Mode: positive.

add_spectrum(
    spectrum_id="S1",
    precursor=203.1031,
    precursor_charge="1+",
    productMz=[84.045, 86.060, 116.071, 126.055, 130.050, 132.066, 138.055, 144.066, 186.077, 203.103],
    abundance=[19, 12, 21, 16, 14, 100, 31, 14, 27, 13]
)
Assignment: Ion C8H15N2O4+, likely [M+H]+ of C8H14N2O4; structure open. Retention time: 15 s.
Fragment ions: 84.045 C4H6NO+ | 86.060 C4H8NO+ | 116.071 C5H10NO2+ (C3H5NO2 lost) | 126.055 C6H8NO2+ (C2H7NO2 lost) | 130.050 C5H8NO3+ (C3H7NO lost) | 132.066 C5H10NO3+ (C3H5NO lost) | 138.055 C7H8NO2+ (CH7NO2 lost) | 144.066 C6H10NO3+ (C2H5NO lost) | 186.077 C8H12NO4+ (NH3 lost) | 203.103 C8H15N2O4+ (precursor)

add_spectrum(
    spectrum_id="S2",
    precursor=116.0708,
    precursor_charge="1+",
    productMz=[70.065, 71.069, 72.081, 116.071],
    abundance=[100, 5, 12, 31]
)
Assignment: Ion formula C5H10NO2+; adduct and structure open. Possibly formed in the source. Retention time: 15 s.
Fragment ions: 70.065 C4H8N+ (CH2O2 lost) | 72.081 C4H10N+ (CO2 lost) | 116.071 C5H10NO2+ (precursor)

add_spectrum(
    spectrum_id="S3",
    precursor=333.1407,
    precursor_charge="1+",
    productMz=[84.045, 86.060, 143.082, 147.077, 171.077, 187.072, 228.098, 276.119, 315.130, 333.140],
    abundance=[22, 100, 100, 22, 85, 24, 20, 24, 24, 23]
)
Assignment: Ion C12H21N4O7+, likely [M+H]+ of C12H20N4O7; structure open. Retention time: 15 s.
Chance of each structure for C12H20N4O7 [M+H]+: NCC(=O)N1CC(O)CC1C(=O)NCC(=O)NC(CO)C(=O)O (in silico), p=0.19 | O=C(CNC(=O)C1CC(O)CN1)NCC(=O)NC(CO)C(=O)O (in silico), p=0.04 | none of these, p=0.77
Fragment ions: 84.045 C4H6NO+ | 86.060 C4H8NO+ | 143.082 C6H11N2O2+ | 147.077 C5H11N2O3+ | 171.077 C7H11N2O3+ | 187.072 C7H11N2O4+ | 228.098 C9H14N3O4+ | 276.119 C10H18N3O6+ (C2H3NO lost) | 315.130 C12H19N4O6+ (H2O lost) | 333.140 C12H21N4O7+ (precursor)

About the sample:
Organism: Homo sapiens
Mass spectrometer: Q Exactive
Preparation in this study: Fecal samples analysed by untargeted LC-MS on a Q Exactive.
Clinical group: inflammatory bowel disease
Material: feces
Title: IBD Stool Samples Metabolomics
